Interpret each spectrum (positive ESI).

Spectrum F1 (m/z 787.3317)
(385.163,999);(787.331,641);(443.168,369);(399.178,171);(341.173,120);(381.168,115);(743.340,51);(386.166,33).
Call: Unassigned. RT 3.4 min.

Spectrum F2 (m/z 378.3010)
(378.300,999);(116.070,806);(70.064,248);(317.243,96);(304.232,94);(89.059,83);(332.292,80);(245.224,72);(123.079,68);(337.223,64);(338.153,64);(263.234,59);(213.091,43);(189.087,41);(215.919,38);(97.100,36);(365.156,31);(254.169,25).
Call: Composition C23H40NO3+; not identified further. Likely class: Carboxylic acids and derivatives. Confidence 1.00. RT 4.3 min.

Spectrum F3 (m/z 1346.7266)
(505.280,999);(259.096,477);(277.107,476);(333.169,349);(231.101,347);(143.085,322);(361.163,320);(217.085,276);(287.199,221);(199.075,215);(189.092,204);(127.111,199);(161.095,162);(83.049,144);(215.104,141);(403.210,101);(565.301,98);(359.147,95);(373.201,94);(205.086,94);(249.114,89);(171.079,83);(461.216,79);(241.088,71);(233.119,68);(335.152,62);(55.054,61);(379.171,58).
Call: Ion C70H108NO24+, likely [2M+NH4]+ of C35H52O12; structure open. Likely class: Carboxylic acids and derivatives. This ion alone may not settle the call. Confidence 0.90. RT 4.5 min.

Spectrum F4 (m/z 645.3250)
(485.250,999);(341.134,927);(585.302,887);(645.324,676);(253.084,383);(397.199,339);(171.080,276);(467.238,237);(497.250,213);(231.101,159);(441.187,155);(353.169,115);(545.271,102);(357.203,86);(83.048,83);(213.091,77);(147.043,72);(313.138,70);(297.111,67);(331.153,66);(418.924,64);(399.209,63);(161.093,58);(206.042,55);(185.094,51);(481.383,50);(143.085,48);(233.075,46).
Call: Fragments: 497.250 C27H38NaO7+, 467.238 C26H36NaO6+, 441.187 C23H30NaO7+, 341.134 C18H22NaO5+, 231.101 C14H15O3+, 171.080 C12H11O+. Ion C33H50NaO11+, likely [M+Na]+ of C33H50O11; structure open. Likely class: Carboxylic acids and derivatives. Confidence 0.97. RT 4.5 min.
Candidates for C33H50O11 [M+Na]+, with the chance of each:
CC=C(C)C(=O)OC1C(C)=C2C(C1OC(=O)CCCCCCC)C(C)(OC(C)=O)CC(OC(=O)CCC)C1(O)CC(O)OC21 (in silico), p=6%
CC=C(C)C(=O)OC1C(C)=C2C(C1OC(=O)CCCCCCC)C(C)(OC(C)=O)CC(OC(=O)CCC)C1(O)C(O)COC21 (in silico), p=4%
other, p=90%

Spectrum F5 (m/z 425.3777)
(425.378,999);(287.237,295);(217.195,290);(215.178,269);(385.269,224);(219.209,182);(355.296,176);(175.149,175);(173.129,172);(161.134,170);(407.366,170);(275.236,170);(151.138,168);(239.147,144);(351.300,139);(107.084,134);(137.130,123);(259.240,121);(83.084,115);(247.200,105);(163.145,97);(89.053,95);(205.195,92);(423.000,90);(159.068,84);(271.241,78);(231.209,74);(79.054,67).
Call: Fragment formulas: 407.366 C30H47+, 355.296 C25H39O+, 287.237 C20H31O+, 219.209 C16H27+, 217.195 C16H25+, 215.178 C16H23+. Composition C30H49O+; not identified further. Confidence 0.98. RT 5.5 min.
Candidates, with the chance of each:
CC1=CCC2(C)C(=O)CC3(C)C(CCC4C5(C)CCCC(C)(C)C5CCC43C)C2C1C as [M+H]+, p=13%
C=C(C)C1CCCC2=CCC3(C)C(CCC4C5(C)CCC(O)C(C)(C)C5CCC43C)C21 as [M+H]+, p=5%
Faradiol, CC1=CCC2(C)C(O)CC3(C)C(CCC4C5(C)CCC(O)C(C)(C)C5CCC43C)C2C1C as [M+H-H2O]+, p=5%
other, p=77%

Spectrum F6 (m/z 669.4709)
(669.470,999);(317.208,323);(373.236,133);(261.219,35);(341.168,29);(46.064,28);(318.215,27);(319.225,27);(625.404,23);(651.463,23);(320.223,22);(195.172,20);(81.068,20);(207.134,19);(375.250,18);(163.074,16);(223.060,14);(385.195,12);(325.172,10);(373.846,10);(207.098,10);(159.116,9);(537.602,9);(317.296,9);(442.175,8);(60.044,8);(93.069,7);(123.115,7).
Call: Assigned ions: 651.463 C35H56FN10O+, 625.404 C32H50FN10O2+, 341.168 C25H22F+, 320.223 C17H27FN5+, 207.134 C9H15N6+, 46.064 C2H8N+. Formula C35H57FN10O2 ([M+H]+), rings plus double bonds: 12. No structure assigned. RT 5.7 min.

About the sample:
Species: Thapsia garganica
Preparation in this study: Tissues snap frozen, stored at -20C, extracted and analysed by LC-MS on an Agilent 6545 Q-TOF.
Title: Thapsia Chemical Defense
